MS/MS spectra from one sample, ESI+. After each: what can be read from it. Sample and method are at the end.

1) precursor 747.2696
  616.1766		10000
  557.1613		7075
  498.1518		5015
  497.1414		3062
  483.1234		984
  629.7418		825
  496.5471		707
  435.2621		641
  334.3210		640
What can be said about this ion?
No confident match or formula. Retention 5.5 min. CE 50.

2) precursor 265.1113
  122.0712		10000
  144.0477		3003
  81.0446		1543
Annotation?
Peaks explained: 144.0477 C6H10NOS+, 122.0712 C6H8N3+, 81.0446 C4H5N2+. The ion is C12H17N4OS+. Class: Diazines. (p = 1.00). Retention 5.7 min. CE 50.

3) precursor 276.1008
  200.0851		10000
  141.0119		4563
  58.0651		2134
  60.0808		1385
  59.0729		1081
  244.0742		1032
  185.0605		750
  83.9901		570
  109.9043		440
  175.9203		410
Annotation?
Fragments: 244.0742 C9H14N3O3S+, 200.0851 C8H14N3OS+, 141.0119 C5H5N2OS+, 83.9901 C3H2NS+, 60.0808 C3H10N+, 58.0651 C3H8N+. C10H18N3O4S+ fits the precursor and fragments; [M+H]+ of C10H17N3O4S. Structure not assigned. Retention 5.7 min. CE 50.

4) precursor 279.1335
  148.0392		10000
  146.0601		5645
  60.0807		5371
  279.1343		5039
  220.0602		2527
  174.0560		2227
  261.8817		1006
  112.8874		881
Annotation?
Fragment formulas: 148.0392 C8H6NO2+, 146.0601 C9H8NO+, 60.0807 C3H10N+. Ion formula probably C14H19N2O4+. (p = 0.83). Retention 5.7 min. CE 50.

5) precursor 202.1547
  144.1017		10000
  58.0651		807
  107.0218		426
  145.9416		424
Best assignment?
The ion is C9H20N3O2+. (p = 0.93). Retention 5.8 min. CE 50.

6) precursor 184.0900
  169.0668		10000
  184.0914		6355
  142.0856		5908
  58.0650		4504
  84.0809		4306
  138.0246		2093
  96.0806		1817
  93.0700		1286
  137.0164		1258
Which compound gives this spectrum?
The ion is C8H14N3S+. (p = 0.92). Retention 6.1 min. CE 50.

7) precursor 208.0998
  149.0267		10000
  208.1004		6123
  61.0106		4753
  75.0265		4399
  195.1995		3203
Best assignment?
Fragment formulas: 149.0267 C5H9O3S+, 75.0265 C3H7S+, 61.0106 C2H5S+. The ion is C8H18NO3S+. (p = 0.93). Retention 6.3 min. CE 50.

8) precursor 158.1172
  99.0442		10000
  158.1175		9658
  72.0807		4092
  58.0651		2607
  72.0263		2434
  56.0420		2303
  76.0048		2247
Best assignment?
The ion is C8H16NO2+. (p = 0.99). Retention 6.6 min. CE 50.
Possible structures for C8H16NO2 [M]+ (probability): trimethyl(2-prop-2-enoyloxyethyl)azanium, C=CC(=O)OCC[N+](C)(C)C, p=0.15; something else, p=0.85

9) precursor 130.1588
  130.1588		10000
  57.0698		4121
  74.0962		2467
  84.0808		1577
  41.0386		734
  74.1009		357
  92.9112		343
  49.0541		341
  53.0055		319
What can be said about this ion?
The ion is C8H20N+. Class: Organonitrogen compounds. (p = 1.00). Retention 6.7 min. CE 50.

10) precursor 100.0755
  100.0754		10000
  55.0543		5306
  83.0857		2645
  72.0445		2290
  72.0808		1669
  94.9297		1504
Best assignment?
The ion is C5H10NO+. Possibly formed in the source. (p = 1.00). Retention 7.0 min. CE 50.

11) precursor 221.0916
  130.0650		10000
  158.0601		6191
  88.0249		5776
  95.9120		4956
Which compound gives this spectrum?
The ion is C11H13N2O3+. (p = 0.95). Retention 7.0 min. CE 50.
Possible structures for C11H9NO3 [M+NH4]+ (probability): Indole-3-pyrubate, O=C(O)C(=O)Cc1c[nH]c2ccccc12, p=0.30; something else, p=0.70

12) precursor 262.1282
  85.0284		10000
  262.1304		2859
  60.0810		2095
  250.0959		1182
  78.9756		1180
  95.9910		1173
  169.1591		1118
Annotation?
Lipid: CAR 4:1;O2 (C11H19NO6, [M+H]+). Retention 8.3 min. CE 50.

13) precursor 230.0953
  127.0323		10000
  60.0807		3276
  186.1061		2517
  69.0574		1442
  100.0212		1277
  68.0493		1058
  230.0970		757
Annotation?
Losses: CO2 (carbon dioxide) to 186.1061. Characteristic ions: 60.0807 protonated trimethylamine. Putatively Ergothioneine (C9H15N3O2S, [M+H]+): C[N+](C)(C)C(Cc1c[nH]c(=S)[nH]1)C(=O)[O-]. Class: Organic acids and derivatives / Carboxylic acids and derivatives. Retention 8.8 min. CE 50.

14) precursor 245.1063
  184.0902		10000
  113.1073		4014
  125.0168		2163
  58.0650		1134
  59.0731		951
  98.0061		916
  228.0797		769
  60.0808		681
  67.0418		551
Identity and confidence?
The ion is C9H17N4O2S+. (p = 0.95). Retention 8.9 min. CE 50.

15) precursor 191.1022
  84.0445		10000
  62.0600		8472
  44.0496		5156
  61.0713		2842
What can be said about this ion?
Peaks explained: 84.0445 C4H6NO+, 62.0600 C2H8NO+. C7H15N2O4+; most likely C7H14N2O4 as [M+H]+. No structure assigned. Class: Carboxylic acids and derivatives. (p = 0.99). Retention 9.6 min. CE 50.
Possible structures for C7H14N2O4 [M+H]+ (probability): 2-amino-5-(2-aminoethoxy)-5-oxopentanoic acid, NCCOC(=O)CCC(N)C(=O)O, p=0.21; 4-amino-5-(2-aminoethoxy)-5-oxopentanoic acid, NCCOC(=O)C(N)CCC(=O)O, p=0.11; n5-(2-hydroxyethyl)-l-glutamine, NC(CCC(=O)NCCO)C(=O)O, p=0.11; something else, p=0.57

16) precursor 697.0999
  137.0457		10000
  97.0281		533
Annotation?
The ion is C20H27N8O16P2+. Class: Purine nucleotides. (p = 0.99). Retention 11.9 min. CE 50.
Possible structures for C10H13N4O8P [2M+H]+ (probability): Inosine-5'-monophosphate, O=c1nc[nH]c2c1ncn2C1OC(COP(=O)(O)O)C(O)C1O, p=0.30; something else, p=0.70

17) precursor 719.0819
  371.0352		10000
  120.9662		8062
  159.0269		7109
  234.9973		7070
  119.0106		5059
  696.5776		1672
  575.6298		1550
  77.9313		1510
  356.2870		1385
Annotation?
The ion is C20H26N8NaO16P2+. Class: Purine nucleotides. (p = 0.98). Retention 11.9 min. CE 50.

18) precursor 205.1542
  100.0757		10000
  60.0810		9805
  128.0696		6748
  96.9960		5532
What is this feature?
The ion is C9H21N2O3+. Class: Carboxylic acids and derivatives. (p = 0.97). Retention 12.5 min. CE 50.
Possible structures (probability): [(5S)-5-amino-5-carboxy-2-hydroxypentyl]-trimethylazanium, C[N+](C)(C)CC(O)CCC(N)C(=O)O as [M+H]+, p=0.17; 3-Hydroxy-N6,N6,N6-trimethyl-lysine, C[N+](C)(C)CCCC(O)C(N)C(=O)O as [M]+, p=0.05; something else, p=0.78

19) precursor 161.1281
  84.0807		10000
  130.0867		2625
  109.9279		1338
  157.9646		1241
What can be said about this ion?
The ion is C7H17N2O2+. Class: Carboxylic acids and derivatives. (p = 1.00). Retention 12.6 min. CE 50.

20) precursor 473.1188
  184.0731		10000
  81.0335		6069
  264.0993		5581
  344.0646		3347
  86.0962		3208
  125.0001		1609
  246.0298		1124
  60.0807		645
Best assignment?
Main product ions: 264.0993 C10H19NO5P+, 184.0731 C5H15NO4P+, 86.0962 C5H12N+, 81.0335 C5H5O+, 60.0807 C3H10N+. C14H27N4O10P2+; most likely C14H26N4O10P2 as [M+H]+. No structure assigned. (p = 0.78). Retention 13.0 min. CE 50.
Possible structures for C14H26N4O10P2 [M+H]+ (probability): C[N+](C)(C)CCOP(=O)(O)OP(=O)([O-])OCC1OC(n2ccc(N)nc2=O)CC1O, p=0.31; something else, p=0.69

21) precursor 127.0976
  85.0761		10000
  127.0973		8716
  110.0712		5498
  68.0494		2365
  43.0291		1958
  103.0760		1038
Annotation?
Peaks explained: 110.0712 C5H8N3+, 85.0761 C4H9N2+. C5H11N4+; most likely C5H10N4 as [M+H]+. No structure assigned. (p = 0.86). Retention 13.1 min. CE 50.
Possible structures for C5H10N4 [M+H]+ (probability): 2-(3-cyanopropyl)guanidine, N#CCCCN=C(N)N, p=0.49; 5,6-dihydro-1H-pyridazine-2-carboximidamide, N=C(N)N1C=CCCN1, p=0.04; something else, p=0.47

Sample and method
Sample origin: Homo sapiens (uninfected)
Acquired on: Thermo Orbitrap Exploris 240
Sample: health: uninfected; time: 8 h; dose: 41 µM; material: red blood cells; chromatography: HILIC; Atlantis Premier BEH Z-HILIC (100 x 2.1mm, 1.7um)
Title: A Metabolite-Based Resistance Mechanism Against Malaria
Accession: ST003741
